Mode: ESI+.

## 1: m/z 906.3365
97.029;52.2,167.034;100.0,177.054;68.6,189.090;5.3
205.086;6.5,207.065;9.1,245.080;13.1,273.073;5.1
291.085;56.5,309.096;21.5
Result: No confident match or formula. RT = 8.8 min

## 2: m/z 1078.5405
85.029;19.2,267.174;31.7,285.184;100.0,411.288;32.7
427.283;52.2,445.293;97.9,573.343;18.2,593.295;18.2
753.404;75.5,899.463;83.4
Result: C51H84NO23+; most likely C51H80O23 as [M+NH4]+. No structure assigned. Class: Steroids and steroid derivatives. (p = 0.96). RT = 8.8 min.
Peaks: 85.029: C4H5O2+; 267.174: C19H23O+; 285.184: C19H25O2+; 411.288: C27H39O3+; 427.283: C27H39O4+; 445.293: C27H41O5+; 593.295: C31H45O11+; 753.404: C39H61O14+; 899.463: C45H71O18+

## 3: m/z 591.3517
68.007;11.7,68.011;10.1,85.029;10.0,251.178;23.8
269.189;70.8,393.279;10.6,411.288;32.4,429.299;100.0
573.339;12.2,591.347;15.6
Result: Composition C33H51O9+; not identified further. Class: Steroids and steroid derivatives. (p = 1.00). RT = 8.8 min.
Peaks: 85.029: C4H5O2+; 251.178: C19H23+; 269.189: C19H25O+; 393.279: C27H37O2+; 411.288: C27H39O3+; 429.299: C27H41O4+; 591.347: C33H51O9+ (precursor)

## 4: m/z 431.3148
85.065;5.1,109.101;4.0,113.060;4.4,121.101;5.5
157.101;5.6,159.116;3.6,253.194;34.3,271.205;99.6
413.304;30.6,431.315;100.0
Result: Composition C27H43O4+; not identified further. Class: Steroids and steroid derivatives. (p = 1.00). RT = 8.9 min.
Peaks: 85.065: C5H9O+; 109.101: C8H13+; 113.060: C6H9O2+; 121.101: C9H13+; 157.101: C12H13+; 253.194: C19H25+; 271.205: C19H27O+; 413.304: C27H41O3+; 431.315: C27H43O4+ (precursor)

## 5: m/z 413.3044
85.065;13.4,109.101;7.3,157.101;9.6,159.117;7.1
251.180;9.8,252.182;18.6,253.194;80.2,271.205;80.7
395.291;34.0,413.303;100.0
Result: Composition C27H41O3+; not identified further. Class: Steroids and steroid derivatives. (p = 0.99). RT = 8.9 min.
Peaks: 85.065: C5H9O+; 109.101: C8H13+; 157.101: C12H13+; 159.117: C12H15+; 251.180: C19H23+; 253.194: C19H25+; 271.205: C19H27O+; 413.303: C27H41O3+ (precursor)

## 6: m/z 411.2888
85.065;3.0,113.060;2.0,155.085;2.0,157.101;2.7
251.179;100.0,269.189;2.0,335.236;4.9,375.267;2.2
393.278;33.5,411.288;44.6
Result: Composition C27H39O3+; not identified further. Class: Steroids and steroid derivatives. (p = 0.98). RT = 8.9 min.
Peaks: 251.179: C19H23+; 335.236: C24H31O+; 393.278: C27H37O2+; 411.288: C27H39O3+ (precursor)

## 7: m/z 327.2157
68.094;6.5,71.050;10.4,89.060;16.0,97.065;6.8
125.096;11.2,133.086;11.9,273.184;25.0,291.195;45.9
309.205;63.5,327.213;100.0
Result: No confident match or formula. RT = 9.0 min

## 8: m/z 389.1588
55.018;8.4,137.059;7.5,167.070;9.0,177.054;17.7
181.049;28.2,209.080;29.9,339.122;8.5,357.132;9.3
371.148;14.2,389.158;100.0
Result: C21H25O7+; most likely C21H24O7 as [M+H]+. No structure assigned. Class: Furanoid lignans. (p = 0.71). RT = 9.0 min.
Peaks: 55.018: C3H3O+; 137.059: C8H9O2+; 167.070: C9H11O3+; 177.054: C10H9O3+; 181.049: C9H9O4+; 209.080: C11H13O4+; 339.122: C20H19O5+; 357.132: C20H21O6+; 371.148: C21H23O6+; 389.158: C21H25O7+ (precursor)
Candidates for C21H24O7 [M+H]+, with the chance of each: 0.12 Medioresil, COc1cc(C2OCC3C(c4cc(OC)c(O)c(OC)c4)OCC23)ccc1O; 0.11 COc1cc(CC2COCC2C(=O)c2cc(OC)c(O)c(OC)c2)ccc1O (in silico); 0.77 none of these

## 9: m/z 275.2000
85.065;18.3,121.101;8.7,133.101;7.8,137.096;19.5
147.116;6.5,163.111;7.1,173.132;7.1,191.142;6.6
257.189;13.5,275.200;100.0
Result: Composition C18H27O2+; not identified further. (p = 1.00). RT = 9.1 min.
Peaks: 85.065: C5H9O+; 121.101: C9H13+; 133.101: C10H13+; 137.096: C9H13O+; 147.116: C11H15+; 163.111: C11H15O+; 173.132: C13H17+; 191.142: C13H19O+; 257.189: C18H25O+; 275.200: C18H27O2+ (precursor)

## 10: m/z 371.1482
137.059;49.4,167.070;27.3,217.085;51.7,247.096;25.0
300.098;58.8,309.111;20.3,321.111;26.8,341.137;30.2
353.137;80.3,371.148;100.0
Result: Composition C21H23O6+; not identified further. (p = 0.99). RT = 9.2 min.
Peaks: 137.059: C8H9O2+; 167.070: C9H11O3+; 217.085: C13H13O3+; 247.096: C14H15O4+; 300.098: C17H16O5+•; 309.111: C19H17O4+; 321.111: C20H17O4+; 341.137: C20H21O5+; 353.137: C21H21O5+; 371.148: C21H23O6+ (precursor)

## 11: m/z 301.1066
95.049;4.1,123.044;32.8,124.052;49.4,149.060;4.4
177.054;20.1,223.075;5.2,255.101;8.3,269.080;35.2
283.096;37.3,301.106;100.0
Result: Composition C17H17O5+; not identified further. (p = 1.00). RT = 9.2 min.
Peaks: 95.049: C6H7O+; 123.044: C7H7O2+; 124.052: C7H8O2+•; 149.060: C9H9O2+; 177.054: C10H9O3+; 223.075: C15H11O2+; 255.101: C16H15O3+; 269.080: C16H13O4+; 283.096: C17H15O4+; 301.106: C17H17O5+ (precursor)

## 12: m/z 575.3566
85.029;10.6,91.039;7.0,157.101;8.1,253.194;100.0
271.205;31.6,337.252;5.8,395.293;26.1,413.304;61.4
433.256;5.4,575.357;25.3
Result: Composition C33H51O8+; not identified further. (p = 1.00). RT = 9.3 min.
Peaks: 85.029: C4H5O2+; 91.039: C3H7O3+; 157.101: C12H13+; 253.194: C19H25+; 271.205: C19H27O+; 337.252: C24H33O+; 395.293: C27H39O2+; 413.304: C27H41O3+; 575.357: C33H51O8+ (precursor)

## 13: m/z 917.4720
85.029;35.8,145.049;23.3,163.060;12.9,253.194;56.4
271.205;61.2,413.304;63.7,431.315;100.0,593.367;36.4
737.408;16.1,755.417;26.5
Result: Composition C45H73O19+; not identified further. Class: Steroids and steroid derivatives. (p = 1.00). RT = 9.3 min.
Peaks: 85.029: C4H5O2+; 145.049: C6H9O4+; 163.060: C6H11O5+; 253.194: C19H25+; 271.205: C19H27O+; 413.304: C27H41O3+; 431.315: C27H43O4+; 593.367: C33H53O9+; 737.408: C39H61O13+

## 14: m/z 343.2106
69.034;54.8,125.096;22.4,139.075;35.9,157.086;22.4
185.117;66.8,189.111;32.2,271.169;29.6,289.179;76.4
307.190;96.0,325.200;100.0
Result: Composition C18H31O6+; not identified further. (p = 0.98). RT = 9.3 min.
Peaks: 69.034: C4H5O+; 125.096: C8H13O+; 139.075: C8H11O2+; 157.086: C8H13O3+; 185.117: C10H17O3+; 189.111: C9H17O4+; 271.169: C18H23O2+; 289.179: C18H25O3+; 307.190: C18H27O4+; 325.200: C18H29O5+

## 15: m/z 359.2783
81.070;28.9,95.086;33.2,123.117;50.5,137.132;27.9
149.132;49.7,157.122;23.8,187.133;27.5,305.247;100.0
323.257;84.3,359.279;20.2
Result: Composition C20H39O5+; not identified further. (p = 1.00). RT = 9.4 min.
Peaks: 81.070: C6H9+; 95.086: C7H11+; 123.117: C9H15+; 137.132: C10H17+; 149.132: C11H17+; 157.122: C9H17O2+; 187.133: C10H19O3+; 305.247: C20H33O2+; 323.257: C20H35O3+; 359.279: C20H39O5+ (precursor)

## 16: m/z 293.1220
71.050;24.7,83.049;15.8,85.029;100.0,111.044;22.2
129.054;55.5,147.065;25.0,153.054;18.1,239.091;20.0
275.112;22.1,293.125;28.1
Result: Composition C12H21O8+; not identified further. Possibly formed in the source. (p = 1.00). RT = 9.4 min.
Peaks: 71.050: C4H7O+; 83.049: C5H7O+; 85.029: C4H5O2+; 111.044: C6H7O2+; 129.054: C6H9O3+; 147.065: C6H11O4+; 153.054: C8H9O3+; 239.091: C12H15O5+; 275.112: C12H19O7+; 293.125: C12H21O8+ (precursor)

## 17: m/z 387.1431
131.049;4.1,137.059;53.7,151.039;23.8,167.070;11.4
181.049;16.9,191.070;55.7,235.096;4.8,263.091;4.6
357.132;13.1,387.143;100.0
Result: Composition C21H23O7+; not identified further. (p = 1.00). RT = 9.5 min.
Peaks: 131.049: C9H7O+; 137.059: C8H9O2+; 151.039: C8H7O3+; 167.070: C9H11O3+; 181.049: C9H9O4+; 191.070: C11H11O3+; 235.096: C13H15O4+; 263.091: C14H15O5+; 357.132: C20H21O6+; 387.143: C21H23O7+ (precursor)

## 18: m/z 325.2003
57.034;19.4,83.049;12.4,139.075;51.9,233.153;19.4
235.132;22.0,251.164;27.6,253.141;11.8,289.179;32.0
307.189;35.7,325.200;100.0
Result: Composition C18H29O5+; not identified further. (p = 1.00). RT = 9.5 min.
Peaks: 57.034: C3H5O+; 83.049: C5H7O+; 139.075: C8H11O2+; 233.153: C15H21O2+; 235.132: C14H19O3+; 251.164: C15H23O3+; 289.179: C18H25O3+; 307.189: C18H27O4+; 325.200: C18H29O5+ (precursor)

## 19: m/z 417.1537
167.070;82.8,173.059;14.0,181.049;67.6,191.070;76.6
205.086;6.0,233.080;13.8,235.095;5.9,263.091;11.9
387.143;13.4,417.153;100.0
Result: Composition C22H25O8+; not identified further. Class: Furanoid lignans. (p = 1.00). RT = 9.6 min.
Peaks: 167.070: C9H11O3+; 173.059: C11H9O2+; 181.049: C9H9O4+; 191.070: C11H11O3+; 205.086: C12H13O3+; 233.080: C13H13O4+; 263.091: C14H15O5+; 387.143: C21H23O7+; 417.153: C22H25O8+ (precursor)

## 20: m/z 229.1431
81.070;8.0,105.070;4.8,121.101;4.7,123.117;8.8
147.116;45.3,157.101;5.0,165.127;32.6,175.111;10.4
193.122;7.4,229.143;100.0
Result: Tentative: FA 12:2;O2 (C12H20O4, [M+H]+). Class: fatty acid. RT = 9.7 min.
Peaks: 81.070: C6H9+; 105.070: C8H9+; 121.101: C9H13+; 123.117: C9H15+; 147.116: C11H15+; 157.101: C12H13+; 165.127: C11H17O+; 175.111: C12H15O+; 193.122: C12H17O2+; 229.143: C12H21O4+ (precursor)

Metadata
Organism or sample type: Solanum argenteum
Acquired on: Q Exactive Plus
Preparation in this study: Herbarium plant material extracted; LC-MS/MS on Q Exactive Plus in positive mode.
This injection: material: herbarium plant specimen; method: positive mode, Q Exactive Plus
Dataset: RFA Herbarium Solanum samples 2018
Tags: Solanum, Herbarium
Repository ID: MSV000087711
